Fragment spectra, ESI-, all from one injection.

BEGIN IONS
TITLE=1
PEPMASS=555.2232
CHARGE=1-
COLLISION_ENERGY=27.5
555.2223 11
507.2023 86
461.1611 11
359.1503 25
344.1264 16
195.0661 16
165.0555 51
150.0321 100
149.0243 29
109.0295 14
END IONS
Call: Likely formula C30H36O10 ([M-H]-, ion C30H35O10-).
Peaks: 109.0295: C6H5O2-; 149.0243: C8H5O3-; 150.0321: C8H6O3-•; 165.0555: C9H9O3-; 195.0661: C10H11O4-; 344.1264: C19H20O6-•; 359.1503: C20H23O6-; 461.1611: C27H25O7- loss of C3H10O3; 507.2023: C29H31O8- loss of CH4O2; 555.2223: C30H35O10- precursor

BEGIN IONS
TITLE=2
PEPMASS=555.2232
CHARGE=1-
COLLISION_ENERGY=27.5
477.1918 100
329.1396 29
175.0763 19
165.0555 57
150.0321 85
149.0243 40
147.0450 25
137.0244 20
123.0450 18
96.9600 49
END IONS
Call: Likely formula C30H36O10 ([M-H]-, ion C30H35O10-).
Peaks: 123.0450: C7H7O2-; 137.0244: C7H5O3-; 147.0450: C9H7O2-; 149.0243: C8H5O3-; 150.0321: C8H6O3-•; 165.0555: C9H9O3-; 175.0763: C11H11O2-; 329.1396: C19H21O5-; 477.1918: C28H29O7- loss of C2H6O3
Candidates for C30H36O10 [M-H]-, with the chance of each: COc1cc(CC2COC(c3ccc(OC(CO)C(O)c4ccc(O)c(OC)c4)c(OC)c3)C2CO)ccc1O, p=0.19; COc1cc(C(O)C(CO)Oc2ccc(CC3COC(c4ccc(O)c(OC)c4)C3CO)cc2OC)ccc1O, p=0.03; other, p=0.78

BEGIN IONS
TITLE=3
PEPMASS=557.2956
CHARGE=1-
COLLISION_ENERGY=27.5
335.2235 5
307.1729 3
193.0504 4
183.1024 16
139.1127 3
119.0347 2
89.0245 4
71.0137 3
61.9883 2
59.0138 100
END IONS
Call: Best ion formula, uncertain: C28H45O11-.
Peaks: 59.0138: C2H3O2-; 183.1024: C10H15O3-; 335.2235: C20H31O4-

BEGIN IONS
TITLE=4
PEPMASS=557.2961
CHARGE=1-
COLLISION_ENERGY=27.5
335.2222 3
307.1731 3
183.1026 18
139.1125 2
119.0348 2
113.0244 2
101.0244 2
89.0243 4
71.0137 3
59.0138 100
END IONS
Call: Best ion formula, uncertain: C28H45O11-.
Peaks: 59.0138: C2H3O2-; 183.1026: C10H15O3-

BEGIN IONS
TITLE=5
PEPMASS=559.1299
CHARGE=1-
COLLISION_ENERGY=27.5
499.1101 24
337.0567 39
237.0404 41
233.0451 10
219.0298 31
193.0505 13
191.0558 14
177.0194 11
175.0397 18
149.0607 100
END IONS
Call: Best ion formula, uncertain: C23H27O16-.
Peaks: 149.0607: C9H9O2-; 175.0397: C10H7O3-; 177.0194: C9H5O4-; 191.0558: C7H11O6-; 193.0505: C10H9O4-; 219.0298: C11H7O5-; 233.0451: C12H9O5-; 237.0404: C11H9O6-; 337.0567: C15H13O9-; 499.1101: C21H23O14- loss of C2H4O2

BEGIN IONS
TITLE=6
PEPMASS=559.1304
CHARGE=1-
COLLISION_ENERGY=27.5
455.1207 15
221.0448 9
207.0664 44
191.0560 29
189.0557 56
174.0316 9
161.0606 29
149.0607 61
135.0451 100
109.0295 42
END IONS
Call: Likely formula C23H28O16 ([M-H]-, ion C23H27O16-).
Peaks: 109.0295: C6H5O2-; 135.0451: C8H7O2-; 149.0607: C9H9O2-; 161.0606: C10H9O2-; 189.0557: C11H9O3-; 191.0560: C7H11O6-; 207.0664: C11H11O4-; 221.0448: C11H9O5-; 455.1207: C20H23O12-

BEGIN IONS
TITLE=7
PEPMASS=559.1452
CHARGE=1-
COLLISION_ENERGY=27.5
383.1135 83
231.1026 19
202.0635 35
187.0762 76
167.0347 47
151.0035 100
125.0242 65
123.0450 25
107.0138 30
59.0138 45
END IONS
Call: Likely formula C27H28O13 ([M-H]-, ion C27H27O13-).
Peaks: 59.0138: C2H3O2-; 123.0450: C7H7O2-; 125.0242: C6H5O3-; 167.0347: C8H7O4-; 187.0762: C12H11O2-; 202.0635: C12H10O3-•; 231.1026: C14H15O3-; 383.1135: C21H19O7-

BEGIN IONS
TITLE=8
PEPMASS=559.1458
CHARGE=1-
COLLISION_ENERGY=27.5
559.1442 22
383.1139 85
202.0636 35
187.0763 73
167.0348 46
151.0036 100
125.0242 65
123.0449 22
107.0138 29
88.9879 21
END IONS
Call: Likely formula C27H28O13 ([M-H]-, ion C27H27O13-).
Peaks: 88.9879: C2HO4-; 123.0449: C7H7O2-; 125.0242: C6H5O3-; 167.0348: C8H7O4-; 187.0763: C12H11O2-; 202.0636: C12H10O3-•; 383.1139: C21H19O7-; 559.1442: C27H27O13- precursor

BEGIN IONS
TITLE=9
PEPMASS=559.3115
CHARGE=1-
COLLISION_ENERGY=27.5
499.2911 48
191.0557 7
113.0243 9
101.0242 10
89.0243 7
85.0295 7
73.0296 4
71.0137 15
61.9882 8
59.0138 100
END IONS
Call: The ion is C28H47O11-.
Peaks: 59.0138: C2H3O2-; 71.0137: C3H3O2-; 73.0296: C3H5O2-; 85.0295: C4H5O2-; 89.0243: C3H5O3-; 101.0242: C4H5O3-; 113.0243: C5H5O3-; 191.0557: C7H11O6-; 499.2911: C26H43O9- loss of C2H4O2

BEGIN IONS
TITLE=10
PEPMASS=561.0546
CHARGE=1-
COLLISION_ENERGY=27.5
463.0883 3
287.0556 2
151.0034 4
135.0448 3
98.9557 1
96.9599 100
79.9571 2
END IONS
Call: Ion C21H21O16S-; neutral C21H22O16S, RDBE 11; structure open.
Peaks: 96.9599: HO4S-

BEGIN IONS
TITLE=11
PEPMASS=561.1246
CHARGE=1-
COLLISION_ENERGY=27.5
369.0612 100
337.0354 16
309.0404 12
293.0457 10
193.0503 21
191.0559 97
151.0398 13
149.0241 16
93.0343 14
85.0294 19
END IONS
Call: The ion is C26H25O14-.
Peaks: 85.0294: C4H5O2-; 93.0343: C6H5O-; 149.0241: C8H5O3-; 151.0398: C8H7O3-; 191.0559: C7H11O6-; 193.0503: C10H9O4-; 293.0457: C17H9O5-; 309.0404: C17H9O6-; 369.0612: C19H13O8-

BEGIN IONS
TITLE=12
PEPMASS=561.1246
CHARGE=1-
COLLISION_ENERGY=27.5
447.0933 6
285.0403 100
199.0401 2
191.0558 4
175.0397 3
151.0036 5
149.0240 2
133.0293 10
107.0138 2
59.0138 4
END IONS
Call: Likely formula C26H26O14 ([M-H]-, ion C26H25O14-).
Peaks: 59.0138: C2H3O2-; 133.0293: C8H5O2-; 191.0558: C7H11O6-; 285.0403: C15H9O6-; 447.0933: C21H19O11-

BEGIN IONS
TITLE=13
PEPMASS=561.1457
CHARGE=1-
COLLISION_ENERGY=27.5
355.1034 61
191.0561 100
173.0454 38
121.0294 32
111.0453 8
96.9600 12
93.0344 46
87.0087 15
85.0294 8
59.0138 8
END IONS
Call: Likely formula C23H30O16 ([M-H]-, ion C23H29O16-).
Peaks: 59.0138: C2H3O2-; 85.0294: C4H5O2-; 87.0087: C3H3O3-; 93.0344: C6H5O-; 111.0453: C6H7O2-; 121.0294: C7H5O2-; 173.0454: C7H9O5-; 191.0561: C7H11O6-; 355.1034: C16H19O9-

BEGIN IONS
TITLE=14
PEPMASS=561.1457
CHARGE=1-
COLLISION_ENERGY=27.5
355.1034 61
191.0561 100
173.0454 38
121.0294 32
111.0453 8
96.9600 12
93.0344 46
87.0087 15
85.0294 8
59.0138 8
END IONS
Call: Likely formula C23H30O16 ([M-H]-, ion C23H29O16-).
Peaks: 59.0138: C2H3O2-; 85.0294: C4H5O2-; 87.0087: C3H3O3-; 93.0344: C6H5O-; 111.0453: C6H7O2-; 121.0294: C7H5O2-; 173.0454: C7H9O5-; 191.0561: C7H11O6-; 355.1034: C16H19O9-

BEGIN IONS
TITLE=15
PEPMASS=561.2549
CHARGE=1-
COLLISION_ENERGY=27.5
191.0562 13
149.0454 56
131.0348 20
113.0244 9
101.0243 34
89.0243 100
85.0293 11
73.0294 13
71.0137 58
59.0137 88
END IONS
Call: The ion is C26H41O13-.
Peaks: 59.0137: C2H3O2-; 71.0137: C3H3O2-; 73.0294: C3H5O2-; 85.0293: C4H5O2-; 89.0243: C3H5O3-; 101.0243: C4H5O3-; 113.0244: C5H5O3-; 131.0348: C5H7O4-; 149.0454: C5H9O5-; 191.0562: C7H11O6-

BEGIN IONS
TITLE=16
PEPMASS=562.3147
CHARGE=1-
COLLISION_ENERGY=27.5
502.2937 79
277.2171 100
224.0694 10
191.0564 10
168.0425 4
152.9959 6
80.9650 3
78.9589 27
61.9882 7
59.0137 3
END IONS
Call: [M+HCOO]- of LPC 18:3, C26H48NO7P (rule-based lipid annotation).
Peaks: 78.9589: O3P-; 152.9959: C3H6O5P-; 168.0425: C4H11NO4P-; 191.0564: C7H11O6-; 224.0694: C7H15NO5P-; 277.2171: C18H29O2-; 502.2937: C25H45NO7P- loss of C2H4O2

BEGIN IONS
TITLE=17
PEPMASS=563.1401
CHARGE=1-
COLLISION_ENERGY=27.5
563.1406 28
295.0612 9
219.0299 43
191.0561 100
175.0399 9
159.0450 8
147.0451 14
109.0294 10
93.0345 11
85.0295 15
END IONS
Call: Likely formula C26H28O14 ([M-H]-, ion C26H27O14-).
Peaks: 85.0295: C4H5O2-; 93.0345: C6H5O-; 109.0294: C6H5O2-; 147.0451: C9H7O2-; 159.0450: C10H7O2-; 175.0399: C10H7O3-; 191.0561: C7H11O6-; 219.0299: C11H7O5-; 295.0612: C17H11O5-; 563.1406: C26H27O14- precursor

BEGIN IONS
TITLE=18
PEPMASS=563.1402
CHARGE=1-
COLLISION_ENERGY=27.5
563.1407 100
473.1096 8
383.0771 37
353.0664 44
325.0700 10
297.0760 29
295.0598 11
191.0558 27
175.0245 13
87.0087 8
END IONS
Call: O=c1cc(-c2ccc(O)cc2)oc2c(C3OC(CO)C(O)C(O)C3O)c(O)c(C3OC(CO)C(O)C3O)c(O)c12 or a close isomer (C26H28O14, [M-H]-).
Peaks: 87.0087: C3H3O3-; 175.0245: C6H7O6-; 191.0558: C7H11O6-; 295.0598: C17H11O5-; 297.0760: C17H13O5-; 353.0664: C19H13O7-; 383.0771: C20H15O8-; 473.1096: C23H21O11- loss of C3H6O3; 563.1407: C26H27O14- precursor
Candidates for C26H28O14 [M-H]-, with the chance of each: Schaftoside, O=c1cc(-c2ccc(O)cc2)oc2c(C3OCC(O)C(O)C3O)c(O)c(C3OC(CO)C(O)C(O)C3O)c(O)c12, p=0.14; Isoschaftoside, O=c1cc(-c2ccc(O)cc2)oc2c(C3OC(CO)C(O)C(O)C3O)c(O)c(C3OCC(O)C(O)C3O)c(O)c12, p=0.11; Apigenin 6-C-glucoside 8-C-arabinoside, O=c1cc(-c2ccc(O)cc2)oc2c(C3OC(CO)C(O)C3O)c(O)c(C3OC(CO)C(O)C(O)C3O)c(O)c12, p=0.05; O=c1cc(-c2ccc(O)cc2)oc2c(C3OC(CO)C(O)C(O)C3O)c(O)c(C3OC(CO)C(O)C3O)c(O)c12, p=0.03; other, p=0.67

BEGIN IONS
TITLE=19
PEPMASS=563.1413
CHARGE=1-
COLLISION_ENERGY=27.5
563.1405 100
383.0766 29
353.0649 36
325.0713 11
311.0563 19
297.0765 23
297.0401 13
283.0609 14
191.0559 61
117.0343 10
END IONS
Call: O=c1cc(-c2ccc(O)cc2)oc2c(C3OC(CO)C(O)C(O)C3O)c(O)c(C3OC(CO)C(O)C3O)c(O)c12 or a close isomer (C26H28O14, [M-H]-).
Peaks: 117.0343: C8H5O-; 191.0559: C7H11O6-; 283.0609: C16H11O5-; 297.0401: C16H9O6-; 297.0765: C17H13O5-; 311.0563: C17H11O6-; 325.0713: C18H13O6-; 383.0766: C20H15O8-; 563.1405: C26H27O14- precursor
Candidates for C26H28O14 [M-H]-, with the chance of each: Schaftoside, O=c1cc(-c2ccc(O)cc2)oc2c(C3OCC(O)C(O)C3O)c(O)c(C3OC(CO)C(O)C(O)C3O)c(O)c12, p=0.14; Isoschaftoside, O=c1cc(-c2ccc(O)cc2)oc2c(C3OC(CO)C(O)C(O)C3O)c(O)c(C3OCC(O)C(O)C3O)c(O)c12, p=0.11; Apigenin 6-C-glucoside 8-C-arabinoside, O=c1cc(-c2ccc(O)cc2)oc2c(C3OC(CO)C(O)C3O)c(O)c(C3OC(CO)C(O)C(O)C3O)c(O)c12, p=0.05; O=c1cc(-c2ccc(O)cc2)oc2c(C3OC(CO)C(O)C(O)C3O)c(O)c(C3OC(CO)C(O)C3O)c(O)c12, p=0.03; other, p=0.67

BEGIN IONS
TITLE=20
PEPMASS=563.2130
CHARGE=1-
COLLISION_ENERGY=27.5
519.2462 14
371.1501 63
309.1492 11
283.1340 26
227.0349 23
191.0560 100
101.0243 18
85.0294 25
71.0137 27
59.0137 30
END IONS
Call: The ion is C28H35O12-.
Peaks: 59.0137: C2H3O2-; 71.0137: C3H3O2-; 85.0294: C4H5O2-; 101.0243: C4H5O3-; 191.0560: C7H11O6-; 227.0349: C13H7O4-; 283.1340: C18H19O3-; 309.1492: C20H21O3-; 371.1501: C21H23O6-

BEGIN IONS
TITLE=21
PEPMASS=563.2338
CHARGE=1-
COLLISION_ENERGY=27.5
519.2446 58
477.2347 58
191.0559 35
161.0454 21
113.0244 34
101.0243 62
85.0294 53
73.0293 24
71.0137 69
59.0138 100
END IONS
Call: Likely formula C25H40O14 ([M-H]-, ion C25H39O14-).
Peaks: 59.0138: C2H3O2-; 71.0137: C3H3O2-; 73.0293: C3H5O2-; 85.0294: C4H5O2-; 101.0243: C4H5O3-; 113.0244: C5H5O3-; 161.0454: C6H9O5-; 191.0559: C7H11O6-; 477.2347: C22H37O11- loss of C3H2O3; 519.2446: C24H39O12- loss of CO2

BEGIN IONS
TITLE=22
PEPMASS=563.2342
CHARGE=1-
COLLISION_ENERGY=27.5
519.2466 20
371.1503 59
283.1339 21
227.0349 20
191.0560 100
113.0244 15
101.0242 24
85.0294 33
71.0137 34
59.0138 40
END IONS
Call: The ion is C25H39O14-.
Peaks: 59.0138: C2H3O2-; 71.0137: C3H3O2-; 85.0294: C4H5O2-; 101.0242: C4H5O3-; 113.0244: C5H5O3-; 191.0560: C7H11O6-; 227.0349: C13H7O4-; 283.1339: C18H19O3-

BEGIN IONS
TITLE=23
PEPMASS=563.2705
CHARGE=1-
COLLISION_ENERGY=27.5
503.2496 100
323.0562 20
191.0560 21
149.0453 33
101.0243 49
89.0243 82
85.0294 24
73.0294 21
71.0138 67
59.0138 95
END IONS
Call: The ion is C26H43O13-.
Peaks: 59.0138: C2H3O2-; 71.0138: C3H3O2-; 73.0294: C3H5O2-; 85.0294: C4H5O2-; 89.0243: C3H5O3-; 101.0243: C4H5O3-; 149.0453: C5H9O5-; 191.0560: C7H11O6-; 503.2496: C24H39O11- loss of C2H4O2

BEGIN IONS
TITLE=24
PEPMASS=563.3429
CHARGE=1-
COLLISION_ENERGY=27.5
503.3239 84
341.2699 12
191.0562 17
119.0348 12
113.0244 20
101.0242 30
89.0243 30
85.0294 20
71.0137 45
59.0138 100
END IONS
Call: The ion is C28H51O11-.
Peaks: 59.0138: C2H3O2-; 71.0137: C3H3O2-; 85.0294: C4H5O2-; 89.0243: C3H5O3-; 101.0242: C4H5O3-; 113.0244: C5H5O3-; 119.0348: C4H7O4-; 191.0562: C7H11O6-; 341.2699: C20H37O4-

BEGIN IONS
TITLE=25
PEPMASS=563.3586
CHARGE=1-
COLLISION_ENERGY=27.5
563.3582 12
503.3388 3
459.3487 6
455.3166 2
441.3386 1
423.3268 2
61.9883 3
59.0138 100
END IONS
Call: The ion is C32H51O8-.
Peaks: 59.0138: C2H3O2-; 459.3487: C29H47O4-; 563.3582: C32H51O8- precursor

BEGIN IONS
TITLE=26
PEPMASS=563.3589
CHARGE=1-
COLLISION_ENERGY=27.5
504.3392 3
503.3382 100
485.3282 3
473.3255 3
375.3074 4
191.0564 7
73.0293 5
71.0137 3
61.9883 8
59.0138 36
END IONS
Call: The ion is C32H51O8-.
Peaks: 59.0138: C2H3O2-; 73.0293: C3H5O2-; 191.0564: C7H11O6-; 503.3382: C30H47O6- loss of C2H4O2

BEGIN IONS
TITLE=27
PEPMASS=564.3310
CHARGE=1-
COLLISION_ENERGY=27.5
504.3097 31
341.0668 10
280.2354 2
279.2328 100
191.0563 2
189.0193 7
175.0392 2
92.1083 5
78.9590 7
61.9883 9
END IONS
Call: LPC 18:2, C26H50NO7P, [M+HCOO]-; lysophosphatidylcholine by its class-specific fragments.
Peaks: 78.9590: O3P-; 279.2328: C18H31O2-; 504.3097: C25H47NO7P- loss of C2H4O2

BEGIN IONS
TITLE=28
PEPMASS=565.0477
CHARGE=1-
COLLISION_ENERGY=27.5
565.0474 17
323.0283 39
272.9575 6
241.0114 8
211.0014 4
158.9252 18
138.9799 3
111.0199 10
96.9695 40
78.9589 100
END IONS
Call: Putatively Uridine diphosphate glucose (C15H24N2O17P2, [M-H]-): O=c1ccn(C2OC(COP(=O)(O)OP(=O)(O)OC3OC(CO)C(O)C(O)C3O)C(O)C2O)c(=O)[nH]1 Stereochemistry is not determined.
Peaks: 78.9589: O3P-; 96.9695: H2O4P-; 111.0199: C4H3N2O2-; 138.9799: C2H4O5P-; 211.0014: C5H8O7P-; 241.0114: C6H10O8P-; 323.0283: C9H12N2O9P-; 565.0474: C15H23N2O17P2- precursor

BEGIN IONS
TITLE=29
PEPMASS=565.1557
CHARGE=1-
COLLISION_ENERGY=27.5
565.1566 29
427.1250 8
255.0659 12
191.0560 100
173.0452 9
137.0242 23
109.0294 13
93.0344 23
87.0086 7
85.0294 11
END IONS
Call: Level 4: C26H30O14 | [M-H]-.
Peaks: 85.0294: C4H5O2-; 87.0086: C3H3O3-; 93.0344: C6H5O-; 109.0294: C6H5O2-; 137.0242: C7H5O3-; 173.0452: C7H9O5-; 191.0560: C7H11O6-; 255.0659: C15H11O4-; 427.1250: C19H23O11-; 565.1566: C26H29O14- precursor

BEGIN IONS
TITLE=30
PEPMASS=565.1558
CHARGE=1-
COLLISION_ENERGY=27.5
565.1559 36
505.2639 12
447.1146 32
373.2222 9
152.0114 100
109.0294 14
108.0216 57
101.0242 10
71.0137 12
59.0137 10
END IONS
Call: Best ion formula, uncertain: C26H29O14-.
Peaks: 59.0137: C2H3O2-; 71.0137: C3H3O2-; 101.0242: C4H5O3-; 108.0216: C6H4O2-•; 109.0294: C6H5O2-; 152.0114: C7H4O4-•; 447.1146: C18H23O13-; 565.1559: C26H29O14- precursor

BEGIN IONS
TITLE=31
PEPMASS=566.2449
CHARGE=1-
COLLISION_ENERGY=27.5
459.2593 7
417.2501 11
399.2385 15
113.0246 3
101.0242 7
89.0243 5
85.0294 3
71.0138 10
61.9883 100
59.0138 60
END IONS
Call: Best ion formula, uncertain: C24H40NO14-.
Peaks: 59.0138: C2H3O2-; 71.0138: C3H3O2-; 89.0243: C3H5O3-; 101.0242: C4H5O3-; 399.2385: C21H35O7-; 417.2501: C21H37O8-; 459.2593: C23H39O9-

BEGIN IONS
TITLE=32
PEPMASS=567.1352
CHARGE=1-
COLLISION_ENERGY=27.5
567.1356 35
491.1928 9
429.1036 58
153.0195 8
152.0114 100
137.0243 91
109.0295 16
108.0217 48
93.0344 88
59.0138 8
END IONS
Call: The ion is C25H27O15-.
Peaks: 59.0138: C2H3O2-; 93.0344: C6H5O-; 108.0217: C6H4O2-•; 109.0295: C6H5O2-; 137.0243: C7H5O3-; 152.0114: C7H4O4-•; 153.0195: C7H5O4-; 429.1036: C18H21O12-; 567.1356: C25H27O15- precursor

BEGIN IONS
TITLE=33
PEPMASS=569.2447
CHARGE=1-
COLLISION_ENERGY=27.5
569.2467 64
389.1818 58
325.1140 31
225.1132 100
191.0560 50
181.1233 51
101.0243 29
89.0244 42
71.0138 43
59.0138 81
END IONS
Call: The ion is C24H41O15-.
Peaks: 59.0138: C2H3O2-; 71.0138: C3H3O2-; 89.0244: C3H5O3-; 101.0243: C4H5O3-; 181.1233: C11H17O2-; 191.0560: C7H11O6-; 225.1132: C12H17O4-; 325.1140: C12H21O10-; 389.1818: C18H29O9-; 569.2467: C24H41O15- precursor

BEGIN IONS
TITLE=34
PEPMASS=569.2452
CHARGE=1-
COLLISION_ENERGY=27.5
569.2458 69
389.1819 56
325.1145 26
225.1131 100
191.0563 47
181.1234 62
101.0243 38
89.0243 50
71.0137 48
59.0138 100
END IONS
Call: The ion is C24H41O15-.
Peaks: 59.0138: C2H3O2-; 71.0137: C3H3O2-; 89.0243: C3H5O3-; 101.0243: C4H5O3-; 181.1234: C11H17O2-; 191.0563: C7H11O6-; 225.1131: C12H17O4-; 325.1145: C12H21O10-; 389.1819: C18H29O9-; 569.2458: C24H41O15- precursor

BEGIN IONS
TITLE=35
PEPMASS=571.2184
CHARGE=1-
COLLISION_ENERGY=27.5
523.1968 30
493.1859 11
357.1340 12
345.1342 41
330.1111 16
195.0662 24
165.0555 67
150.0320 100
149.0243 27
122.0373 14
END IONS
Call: Likely formula C30H36O11 ([M-H]-, ion C30H35O11-).
Peaks: 122.0373: C7H6O2-•; 149.0243: C8H5O3-; 150.0320: C8H6O3-•; 165.0555: C9H9O3-; 195.0662: C10H11O4-; 330.1111: C18H18O6-•; 345.1342: C19H21O6-; 357.1340: C20H21O6-; 493.1859: C28H29O8- loss of C2H6O3; 523.1968: C29H31O9- loss of CH4O2

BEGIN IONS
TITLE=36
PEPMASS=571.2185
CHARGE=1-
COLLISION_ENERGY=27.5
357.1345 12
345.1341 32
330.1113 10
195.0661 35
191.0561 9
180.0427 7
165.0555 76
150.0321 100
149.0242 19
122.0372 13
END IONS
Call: Likely formula C30H36O11 ([M-H]-, ion C30H35O11-).
Peaks: 122.0372: C7H6O2-•; 149.0242: C8H5O3-; 150.0321: C8H6O3-•; 165.0555: C9H9O3-; 191.0561: C7H11O6-; 195.0661: C10H11O4-; 330.1113: C18H18O6-•; 345.1341: C19H21O6-; 357.1345: C20H21O6-

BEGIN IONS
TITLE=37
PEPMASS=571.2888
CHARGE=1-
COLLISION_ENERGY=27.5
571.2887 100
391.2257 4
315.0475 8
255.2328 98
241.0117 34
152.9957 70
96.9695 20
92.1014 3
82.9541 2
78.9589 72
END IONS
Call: Fragments are those of a lysophosphatidylinositol. Mass fits LPI 16:0, C25H49O12P, as [M-H]-.
Peaks: 78.9589: O3P-; 96.9695: H2O4P-; 152.9957: C3H6O5P-; 241.0117: C6H10O8P-; 255.2328: C16H31O2-; 315.0475: C9H16O10P-; 391.2257: C19H36O6P-; 571.2887: C25H48O12P- precursor

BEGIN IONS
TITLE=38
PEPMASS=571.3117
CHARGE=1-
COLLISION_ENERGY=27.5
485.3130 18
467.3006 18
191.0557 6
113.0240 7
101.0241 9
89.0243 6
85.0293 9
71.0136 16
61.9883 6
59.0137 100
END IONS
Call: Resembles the [M-H]- spectrum of a known compound (C=C1C(OC2OC(CO)C(O)C(O)C2O)CC2C(C)(C)C(O)CCC2(C)C1CCC(C)=CCOC(=O)CC(=O)O, m/z 569.2967); the precursor differs by +H2. So [M-H]- of C29H48O11. The link is tentative.
Peaks: 59.0137: C2H3O2-; 71.0136: C3H3O2-; 85.0293: C4H5O2-; 89.0243: C3H5O3-; 101.0241: C4H5O3-; 113.0240: C5H5O3-; 467.3006: C26H43O7-; 485.3130: C26H45O8- loss of C3H2O3

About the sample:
Species named by the depositors: Nerium oleander
Acquired on: Q Exactive
Study: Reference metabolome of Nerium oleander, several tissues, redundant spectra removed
